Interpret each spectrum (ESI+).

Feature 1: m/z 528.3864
493.350 / 100 C29H49O6+ (loss of H2O + NH3)
309.241 / 89 C19H33O3+
259.153 / 75 C13H23O5+
125.095 / 58 C8H13O+
97.101 / 32 C7H13+
203.127 / 32 C10H19O4+
81.069 / 29 C6H9+
95.085 / 27 C7H11+
227.126 / 22 C12H19O4+
67.054 / 22 C5H7+
109.101 / 21 C8H13+
107.085 / 19 C8H11+
83.085 / 18 C6H11+
189.111 / 17 C9H17O4+
-> C29H54NO7+; most likely C29H50O7 as [M+NH4]+. No structure assigned. (p = 1.00). Eluted at 11.3 min.
Possible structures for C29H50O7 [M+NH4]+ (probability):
  CCCC=CCC=CCCCCCCCC(=O)OC(CO)COC(=O)CCCCCCCC(=O)OC (in silico): 10%
  CCCC=CCC=CCCCCCCCC(=O)OCC(CO)OC(=O)CCCCCCCC(=O)OC (in silico): 3%
  other: 87%

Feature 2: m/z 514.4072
184.132 / 100 C10H18NO2+
496.397 / 30 C29H54NO5+ (loss of H2O)
313.272 / 20 C19H37O3+
121.100 / 17
139.111 / 10 C9H15O+
81.069 / 10 C6H9+
95.085 / 9 C7H11+
258.168 / 9 C13H24NO4+
109.101 / 8 C8H13+
138.127 / 7 C9H16N+
156.137 / 7 C9H18NO+
97.101 / 7 C7H13+
57.070 / 6 C4H9+
71.085 / 6 C5H11+
-> Ion formula C29H56NO6+; adduct and structure open. Class: Glycerolipids. (p = 0.98). Eluted at 11.4 min.

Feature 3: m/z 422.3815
71.085 / 100 C5H11+
57.070 / 90 C4H9+
85.101 / 72 C6H13+
59.049 / 48 C3H7O+
103.075 / 37 C5H11O2+
405.355 / 19 C23H49O5+ (loss of NH3)
71.895 / 17
99.116 / 17 C7H15+
113.132 / 13 C8H17+
271.262 / 13
89.059 / 12
87.080 / 11 C5H11O+
227.236 / 10 C15H31O+ (loss of C8H21NO4)
169.194 / 9 C12H25+
-> C23H52NO5+; most likely C23H48O5 as [M+NH4]+. No structure assigned. Class: Organooxygen compounds. (p = 0.92). Eluted at 11.4 min.

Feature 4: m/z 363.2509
57.070 / 100 C4H9+
149.023 / 65 C8H5O3+
99.116 / 10 C7H15+
89.059 / 6
71.961 / 6
95.085 / 5 C7H11+
90.976 / 4
71.085 / 4
81.069 / 3
109.100 / 3
158.963 / 2
167.033 / 2
85.101 / 2
133.085 / 2
-> Ion formula C22H35O4+; adduct and structure open. Class: Benzene and substituted derivatives. (p = 0.99). Eluted at 11.5 min.
Possible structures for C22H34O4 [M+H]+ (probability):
  Diisoheptyl phthalate, CC(C)CCCCOC(=O)c1ccccc1C(=O)OCCCCC(C)C: 9%
  Diheptyl phthalate, CCCCCCCOC(=O)c1ccccc1C(=O)OCCCCCCC: 3%
  other: 88%

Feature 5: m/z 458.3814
377.303 / 100 C24H41O3+ (loss of C2H11NO2)
95.085 / 73 C7H11+
359.292 / 66 C24H39O2+ (loss of C2H13NO3)
109.101 / 50 C8H13+
81.069 / 48 C6H9+
409.330 / 42 C25H45O4+ (loss of CH7NO)
123.116 / 31 C9H15+
83.085 / 29 C6H11+
97.101 / 27 C7H13+
201.147 / 25 C11H21O3+
69.070 / 25 C5H9+
121.100 / 25
391.319 / 25 C25H43O3+ (loss of CH9NO2)
363.324 / 22 C24H43O2+ (loss of C2H9NO3)
-> C26H52NO5+; most likely C26H48O5 as [M+NH4]+. No structure assigned. (p = 0.95). Eluted at 11.5 min.

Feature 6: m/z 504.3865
285.241 / 100 C17H33O3+
469.350 / 95 C27H49O6+ (loss of H2O + NH3)
259.153 / 51 C13H23O5+
125.095 / 44 C8H13O+
203.127 / 28 C10H19O4+
97.101 / 27 C7H13+
57.070 / 18 C4H9+
95.085 / 15 C7H11+
227.127 / 15 C12H19O4+
71.085 / 14 C5H11+
81.069 / 14 C6H9+
83.085 / 13 C6H11+
189.111 / 12 C9H17O4+
109.100 / 12 C8H13+
-> Best ion formula, uncertain: C27H54NO7+. Eluted at 11.5 min.

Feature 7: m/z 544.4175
277.215 / 100 C18H29O2+
309.241 / 62 C19H33O3+
109.101 / 48 C8H13+
95.085 / 33 C7H11+
81.069 / 32 C6H9+
291.230 / 32 C19H31O2+
203.126 / 31 C10H19O4+
99.080 / 28 C6H11O+
323.256 / 25 C20H35O3+
135.116 / 24 C10H15+
121.101 / 23
67.054 / 23 C5H7+
125.095 / 23 C8H13O+
107.085 / 23 C8H11+
-> Best ion formula, uncertain: C30H58NO7+. (p = 0.72). Eluted at 11.5 min.

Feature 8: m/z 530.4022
495.365 / 100 C29H51O6+ (loss of H2O + NH3)
311.256 / 95 C19H35O3+
259.153 / 55 C13H23O5+
125.095 / 51 C8H13O+
97.101 / 34 C7H13+
203.127 / 32 C10H19O4+
227.126 / 20 C12H19O4+
83.085 / 17 C6H11+
81.069 / 15 C6H9+
107.085 / 14 C8H11+
95.085 / 13 C7H11+
69.070 / 12 C5H9+
189.111 / 12 C9H17O4+
67.054 / 11 C5H7+
-> C29H56NO7+; most likely C29H52O7 as [M+NH4]+. No structure assigned. Class: Glycerolipids. (p = 1.00). Eluted at 11.6 min.

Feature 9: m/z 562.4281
313.272 / 100 C19H37O3+
527.392 / 66 C30H55O7+ (loss of H2O + NH3)
289.163 / 57 C14H25O6+
173.116 / 36 C9H17O3+
155.106 / 30 C9H15O2+
109.101 / 29 C8H13+
137.095 / 17 C9H13O+
95.085 / 16 C7H11+
119.085 / 16 C9H11+
57.070 / 16 C4H9+
71.085 / 15 C5H11+
85.101 / 11 C6H13+
183.101 / 11 C10H15O3+
165.090 / 10 C10H13O2+
-> C30H60NO8+; most likely C30H56O8 as [M+NH4]+. No structure assigned. (p = 1.00). Eluted at 11.6 min.

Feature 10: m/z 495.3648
125.095 / 100 C8H13O+
495.364 / 97 precursor
97.101 / 83 C7H13+
203.127 / 53 C10H19O4+
83.085 / 41 C6H11+
107.085 / 34 C8H11+
69.070 / 34 C5H9+
81.069 / 33 C6H9+
67.054 / 27 C5H7+
95.085 / 26 C7H11+
55.054 / 23 C4H7+
153.090 / 21 C9H13O2+
135.080 / 20 C9H11O+
121.100 / 20
-> Best ion formula, uncertain: C29H51O6+. (p = 0.62). Eluted at 11.6 min.

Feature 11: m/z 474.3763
245.173 / 100 C13H25O4+
259.189 / 88 C14H27O4+
231.158 / 78 C12H23O4+
95.085 / 63 C7H11+
135.116 / 62 C10H15+
81.069 / 58 C6H9+
271.225 / 57 C16H31O3+
149.132 / 54 C11H17+
69.070 / 50 C5H9+
83.085 / 48 C6H11+
273.205 / 43 C15H29O4+
97.101 / 40 C7H13+
121.101 / 37
153.126 / 37 C10H17O+
-> Ion formula C26H52NO6+; adduct and structure open. Class: Fatty Acyls. (p = 0.97). Eluted at 11.6 min.

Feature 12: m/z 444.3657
363.287 / 100 C23H39O3+ (loss of C2H11NO2)
381.298 / 69 C23H41O4+ (loss of C2H9NO)
345.277 / 68 C23H37O2+ (loss of C2H13NO3)
95.085 / 43 C7H11+
81.069 / 42 C6H9+
109.101 / 33 C8H13+
400.296 / 24
123.116 / 21 C9H15+
115.038 / 20 C5H7O3+
135.116 / 18 C10H15+
395.313 / 18 C24H43O4+ (loss of CH7NO)
121.101 / 17
83.085 / 17 C6H11+
97.101 / 16 C7H13+
-> C25H50NO5+; most likely C25H46O5 as [M+NH4]+. No structure assigned. Class: Fatty Acyls. (p = 0.95). Eluted at 11.6 min.

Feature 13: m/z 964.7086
89.059 / 100 C4H9O2+
133.085 / 52 C6H13O3+
71.085 / 21 C5H11+
177.111 / 19 C8H17O4+
87.044 / 17 C4H7O2+
85.101 / 17 C6H13+
73.064 / 10 C4H9O+
117.090 / 10 C6H13O2+
97.101 / 6 C7H13+
964.707 / 5 precursor
131.069 / 5 C6H11O3+
313.309 / 4 C20H41O2+
221.137 / 4
83.085 / 4
-> C48H102NO17+; most likely C48H98O17 as [M+NH4]+. No structure assigned. (p = 0.97). Eluted at 11.6 min.
Possible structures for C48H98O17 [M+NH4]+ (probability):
  CCCCCCCCCCCCCCCCOCCOCCOCCOCCOCCOCCOCCOCCOCCOCCOCCOCCOCCOCCOCCOCCO: 30%
  other: 70%

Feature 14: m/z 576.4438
541.407 / 100 C31H57O7+ (loss of H2O + NH3)
313.272 / 96 C19H37O3+
133.100 / 82 C10H13+
179.106 / 64 C11H15O2+
151.111 / 50 C10H15O+
303.178 / 31 C15H27O6+
285.168 / 30 C15H25O5+
211.132 / 26 C12H19O3+
161.095 / 26 C11H13O+
109.101 / 19 C8H13+
253.142 / 17 C14H21O4+
229.142 / 16 C12H21O4+
57.070 / 14 C4H9+
95.085 / 14 C7H11+
-> C31H62NO8+; most likely C31H58O8 as [M+NH4]+. No structure assigned. (p = 0.99). Eluted at 11.6 min.

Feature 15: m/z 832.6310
89.059 / 100 C4H9O2+
133.085 / 54 C6H13O3+
71.085 / 25 C5H11+
177.111 / 20 C8H17O4+
85.101 / 18 C6H13+
87.044 / 12 C4H7O2+
117.090 / 10 C6H13O2+
73.064 / 9 C4H9O+
97.101 / 6 C7H13+
71.981 / 5
83.085 / 5 C6H11+
313.309 / 5 C20H41O2+
221.137 / 4 C10H21O5+
131.070 / 3
-> C42H90NO14+; most likely C42H86O14 as [M+NH4]+. No structure assigned. Class: Organooxygen compounds. (p = 0.95). Eluted at 11.7 min.
Possible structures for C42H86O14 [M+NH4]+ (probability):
  CCCCCCCCCCCCCCCCOCCOCCOCCOCCOCCOCCOCCOCCOCCOCCOCCOCCOCCO: 30%
  other: 70%

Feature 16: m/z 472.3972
95.085 / 100 C7H11+
391.318 / 95 C25H43O3+ (loss of C2H11NO2)
81.069 / 75 C6H9+
373.308 / 69 C25H41O2+ (loss of C2H13NO3)
109.101 / 61 C8H13+
123.116 / 53 C9H15+
321.277 / 52
83.085 / 49 C6H11+
311.256 / 49 C19H35O3+ (loss of C8H19NO2)
423.345 / 48 C26H47O4+ (loss of CH7NO)
215.163 / 47 C12H23O3+
69.070 / 41 C5H9+
121.100 / 39
405.334 / 37 C26H45O3+ (loss of CH9NO2)
-> C27H54NO5+; most likely C27H50O5 as [M+NH4]+. No structure assigned. (p = 0.94). Eluted at 11.7 min.

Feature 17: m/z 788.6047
89.059 / 100 C4H9O2+
133.085 / 46 C6H13O3+
71.085 / 21 C5H11+
57.070 / 20 C4H9+
177.111 / 18 C8H17O4+
85.101 / 17 C6H13+
87.043 / 10 C4H7O2+
73.064 / 9 C4H9O+
117.090 / 8 C6H13O2+
97.101 / 6 C7H13+
313.308 / 5 C20H41O2+
83.085 / 5 C6H11+
221.137 / 4 C10H21O5+
111.116 / 4 C8H15+
-> C40H86NO13+; most likely C40H82O13 as [M+NH4]+. No structure assigned. Class: Organooxygen compounds. (p = 0.98). Eluted at 11.7 min.
Possible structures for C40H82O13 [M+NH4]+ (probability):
  CCCCCCCCCCCCCCCCOCCOCCOCCOCCOCCOCCOCCOCCOCCOCCOCCOCCO: 30%
  other: 70%

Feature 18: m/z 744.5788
89.059 / 100 C4H9O2+
133.085 / 54 C6H13O3+
71.085 / 24 C5H11+
57.070 / 21 C4H9+
85.101 / 19 C6H13+
177.111 / 18 C8H17O4+
73.064 / 9 C4H9O+
87.044 / 9 C4H7O2+
117.090 / 9 C6H13O2+
97.101 / 7 C7H13+
83.085 / 5 C6H11+
313.307 / 5
99.116 / 5 C7H15+
111.116 / 5 C8H15+
-> C38H82NO12+; most likely C38H78O12 as [M+NH4]+. No structure assigned. Class: Organooxygen compounds. (p = 0.99). Eluted at 11.7 min.
Possible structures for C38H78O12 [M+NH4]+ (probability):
  CCCCCCCCCCCCCCCCOCCOCCOCCOCCOCCOCCOCCOCCOCCOCCOCCO: 44%
  other: 56%

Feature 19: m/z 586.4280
313.272 / 100 C19H37O3+
519.365 / 64 C31H51O6+ (loss of CH9NO2)
225.111 / 52 C12H17O4+
281.137 / 36 C15H21O5+
189.090 / 28 C12H13O2+
551.391 / 27 C32H55O7+ (loss of H2O + NH3)
161.095 / 22 C11H13O+
109.028 / 16 C6H5O2+
537.376 / 15 C31H53O7+ (loss of CH7NO)
95.085 / 15 C7H11+
57.070 / 14 C4H9+
71.085 / 14 C5H11+
171.079 / 11 C12H11O+
207.101 / 11 C12H15O3+
-> C32H60NO8+; most likely C32H56O8 as [M+NH4]+. No structure assigned. Class: Glycerolipids. (p = 1.00). Eluted at 11.7 min.

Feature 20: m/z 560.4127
313.272 / 100 C19H37O3+
525.376 / 81 C30H53O7+ (loss of H2O + NH3)
287.147 / 67 C14H23O6+
125.095 / 27 C8H13O+
107.085 / 25 C8H11+
231.121 / 23 C11H19O5+
171.101 / 21 C9H15O3+
97.102 / 16
57.071 / 15
95.086 / 15
71.086 / 13
109.101 / 13 C8H13+
135.080 / 12 C9H11O+
83.086 / 11
-> C30H58NO8+; most likely C30H54O8 as [M+NH4]+. No structure assigned. Class: Glycerolipids. (p = 1.00). Eluted at 11.7 min.

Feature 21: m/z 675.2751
675.276 / 100 precursor
587.260 / 26 C34H36N4NaO4+ (loss of C3H4O3)
584.237 / 18
643.249 / 17 C36H36N4NaO6+ (loss of CH4O)
588.268 / 15
565.279 / 11 C34H37N4O4+ (loss of C3H3NaO3)
615.255 / 9 C35H36N4NaO5+ (loss of C2H4O2)
601.239 / 9 C34H34N4NaO5+ (loss of C3H6O2)
647.281 / 8 C36H40N4NaO6+ (loss of CO)
585.245 / 6
572.236 / 5 C32H34N3O7+ (loss of C5H6NNa)
573.244 / 5 C33H34N4NaO4+ (loss of C4H6O3)
593.274 / 5
529.260 / 4
-> C37H40N4NaO7+; most likely C37H40N4O7 as [M+Na]+. No structure assigned. Class: Tetrapyrroles and derivatives. (p = 0.94). Eluted at 11.8 min.
Possible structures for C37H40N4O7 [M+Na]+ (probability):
  C=Cc1c(C)c2cc3nc(c4c5nc(cc6[nH]c(cc1[nH]2)c(C)c6CC)C(C)=C5C(=O)OC4(OC)C(=O)OC)C(CCC(=O)OC)C3C: 13%
  C=Cc1c(C)c2cc3nc(c(C(=O)C(=O)OC)c4nc(cc5[nH]c(cc1[nH]2)c(C)c5CC)C(C)=C4C(=O)OC)C(CCC(=O)OC)C3C (in silico): 4%
  other: 83%

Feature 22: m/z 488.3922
271.225 / 100 C16H31O3+
109.101 / 70 C8H13+
95.085 / 70 C7H11+
203.127 / 55 C10H19O4+
235.204 / 55 C16H27O+
97.101 / 54 C7H13+
217.194 / 53 C16H25+
81.069 / 48 C6H9+
83.085 / 46 C6H11+
69.070 / 43 C5H9+
121.101 / 43
173.116 / 37 C9H17O3+
285.241 / 36 C17H33O3+
125.095 / 36 C8H13O+
-> Ion formula C27H54NO6+; adduct and structure open. (p = 0.93). Eluted at 11.8 min.

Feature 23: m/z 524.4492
89.059 / 100
133.085 / 50
71.085 / 29 C5H11+
57.070 / 22 C4H9+
85.101 / 20 C6H13+
507.423 / 19 C28H59O7+ (loss of NH3)
177.111 / 17
211.093 / 16
283.174 / 13 C12H27O7+
97.101 / 7 C7H13+
212.096 / 7
313.308 / 6
83.085 / 5 C6H11+
73.064 / 5 C4H9O+
-> C28H62NO7+; most likely C28H58O7 as [M+NH4]+. No structure assigned. Class: Organooxygen compounds. (p = 0.98). Eluted at 11.8 min.
Possible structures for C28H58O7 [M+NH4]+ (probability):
  CCCCCCCCCCCCCCCCOCCOCCOCCOCCOCCOCCO: 30%
  other: 70%

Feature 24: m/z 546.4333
159.064 / 100 C7H11O4+
465.355 / 59 C28H49O5+ (loss of C2H11NO2)
409.329 / 56
95.085 / 31 C7H11+
109.101 / 29 C8H13+
72.039 / 25
313.271 / 24 C19H37O3+
81.069 / 19 C6H9+
97.101 / 17 C7H13+
83.085 / 16 C6H11+
69.070 / 16 C5H9+
135.117 / 14 C10H15+
67.054 / 14 C5H7+
89.059 / 14
-> C30H60NO7+; most likely C30H56O7 as [M+NH4]+. No structure assigned. (p = 0.98). Eluted at 11.8 min.

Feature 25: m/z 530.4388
313.272 / 100 C19H37O3+
477.392 / 35 C30H53O4+ (loss of 2 H2O + NH3)
81.069 / 31 C6H9+
495.365 / 31
95.085 / 26 C7H11+
311.256 / 25 C19H35O3+
239.163 / 24 C14H23O3+
165.126 / 18 C11H17O+
97.101 / 16 C7H13+
147.116 / 16 C11H15+
71.085 / 15 C5H11+
57.070 / 14 C4H9+
109.101 / 13 C8H13+
69.069 / 12 C5H9+
-> C30H60NO6+; most likely C30H56O6 as [M+NH4]+. No structure assigned. Class: Glycerolipids. (p = 1.00). Eluted at 11.8 min.

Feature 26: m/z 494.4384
71.085 / 100 C5H11+
57.070 / 92 C4H9+
85.101 / 76 C6H13+
59.049 / 60 C3H7O+
117.090 / 30 C6H13O2+
285.277 / 20
99.116 / 18 C7H15+
227.236 / 18 C15H31O+
113.132 / 10 C8H17+
169.194 / 9 C12H25+
477.414 / 8
127.147 / 6 C9H19+
89.059 / 6
103.075 / 6 C5H11O2+
-> C27H60NO6+; most likely C27H56O6 as [M+NH4]+. No structure assigned. Class: Organooxygen compounds. (p = 0.99). Eluted at 11.9 min.
Possible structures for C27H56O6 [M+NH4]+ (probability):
  CCCCCCCCCCCCOCC(C)OCC(C)OCC(C)OCC(C)OCC(C)O (in silico): 19%
  CCCCCCCCCCCCOC(C)COC(C)COC(C)COC(C)COC(C)CO: 12%
  other: 69%

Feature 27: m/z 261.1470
149.023 / 100 C8H5O3+ (loss of C8H16)
57.070 / 13 C4H9+
71.085 / 13 C5H11+ (loss of C11H10O3)
107.966 / 6
121.028 / 4
190.049 / 1
62.982 / 1
95.085 / 1
-> Ion formula C16H21O3+; adduct and structure open. Class: Benzene and substituted derivatives. (p = 1.00). Eluted at 11.9 min.

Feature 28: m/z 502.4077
95.085 / 100 C7H11+
245.173 / 57 C13H25O4+
81.069 / 54 C6H9+
109.101 / 51 C8H13+
83.085 / 46 C6H11+
69.070 / 42 C5H9+
299.257 / 41 C18H35O3+
259.189 / 40 C14H27O4+
149.132 / 39 C11H17+
97.101 / 38 C7H13+
273.205 / 36 C15H29O4+
453.355 / 33 C27H49O5+ (loss of CH7NO)
287.220 / 33 C16H31O4+
111.116 / 32 C8H15+
-> Ion formula C28H56NO6+; adduct and structure open. (p = 0.99). Eluted at 12.0 min.

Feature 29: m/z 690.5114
482.454 / 100 C30H60NO3+
500.465 / 31 C30H62NO4+ (loss of C7H10O6)
284.293 / 24 C18H38NO+
266.283 / 24 C18H36N+
216.195 / 13 C12H26NO2+
60.044 / 10 C2H6NO+
464.444 / 8 C30H58NO2+
95.085 / 6 C7H11+
81.069 / 6 C6H9+
83.085 / 4 C6H11+
97.101 / 4 C7H13+
254.282 / 4
69.070 / 3
67.054 / 3
-> Ion formula C37H72NO10+; adduct and structure open. Class: Sphingolipids. (p = 0.97). Eluted at 12.2 min.

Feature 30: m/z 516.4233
299.257 / 100 C18H35O3+
109.101 / 45 C8H13+
263.236 / 44 C18H31O+
281.246 / 40 C18H33O2+
313.272 / 39 C19H37O3+
95.085 / 37 C7H11+
83.085 / 34 C6H11+
245.225 / 34 C18H29+
81.069 / 31 C6H9+
69.070 / 31 C5H9+
173.116 / 30 C9H17O3+
97.101 / 28 C7H13+
71.085 / 25 C5H11+
57.070 / 25 C4H9+
-> C29H58NO6+; most likely C29H54O6 as [M+NH4]+. No structure assigned. (p = 0.94). Eluted at 12.2 min.

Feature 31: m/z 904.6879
89.059 / 100 C4H9O2+
133.085 / 56 C6H13O3+
71.085 / 22 C5H11+
177.111 / 19 C8H17O4+
85.101 / 18 C6H13+
87.044 / 12 C4H7O2+
117.090 / 10 C6H13O2+
73.064 / 10 C4H9O+
97.101 / 8 C7H13+
904.696 / 6 precursor
111.116 / 4 C8H15+
341.339 / 4 C22H45O2+
131.069 / 4
221.137 / 4
-> C46H98NO15+; most likely C46H94O15 as [M+NH4]+. No structure assigned. Class: Organooxygen compounds. (p = 0.94). Eluted at 12.2 min.
Possible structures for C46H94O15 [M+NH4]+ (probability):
  CCCCCCCCCCCCCCCCCCOCCOCCOCCOCCOCCOCCOCCOCCOCCOCCOCCOCCOCCOCCO: 49%
  other: 51%

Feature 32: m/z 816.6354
89.059 / 100 C4H9O2+
133.085 / 49 C6H13O3+
71.085 / 23 C5H11+
57.070 / 19 C4H9+
85.101 / 17 C6H13+
177.111 / 16 C8H17O4+
73.064 / 10 C4H9O+
87.043 / 9 C4H7O2+
117.090 / 7 C6H13O2+
97.101 / 7 C7H13+
341.339 / 5 C22H45O2+
111.116 / 4
83.085 / 4
221.137 / 4
-> C42H90NO13+; most likely C42H86O13 as [M+NH4]+. No structure assigned. Class: Organooxygen compounds. (p = 0.98). Eluted at 12.3 min.
Possible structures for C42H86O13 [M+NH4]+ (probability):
  CCCCCCCCCCCCCCCCCCOCCOCCOCCOCCOCCOCCOCCOCCOCCOCCOCCOCCO: 49%
  other: 51%

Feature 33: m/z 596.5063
89.059 / 100
133.085 / 52
71.085 / 27 C5H11+
57.070 / 23 C4H9+
85.101 / 20 C6H13+
177.111 / 19
579.480 / 14 C32H67O8+ (loss of NH3)
327.199 / 8 C14H31O8+
73.064 / 7 C4H9O+
97.101 / 7 C7H13+
83.085 / 5 C6H11+
111.116 / 5 C8H15+
341.340 / 5
117.090 / 4 C6H13O2+
-> C32H70NO8+; most likely C32H66O8 as [M+NH4]+. No structure assigned. Class: Organooxygen compounds. (p = 0.99). Eluted at 12.3 min.
Possible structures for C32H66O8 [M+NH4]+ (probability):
  CCCCCCCCCCCCCCCCCCOCCOCCOCCOCCOCCOCCOCCO: 30%
  other: 70%

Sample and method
Source given for the study: environmental samples
Study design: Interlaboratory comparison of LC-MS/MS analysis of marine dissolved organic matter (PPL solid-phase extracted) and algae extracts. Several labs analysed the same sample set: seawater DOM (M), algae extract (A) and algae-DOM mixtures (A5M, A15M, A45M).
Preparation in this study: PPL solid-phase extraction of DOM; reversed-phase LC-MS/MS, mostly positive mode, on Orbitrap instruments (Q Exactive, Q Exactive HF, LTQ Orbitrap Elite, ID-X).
Extract: PPL solid-phase extraction
Method: laboratory 30
Material: algae extract 45% in marine DOM
Study: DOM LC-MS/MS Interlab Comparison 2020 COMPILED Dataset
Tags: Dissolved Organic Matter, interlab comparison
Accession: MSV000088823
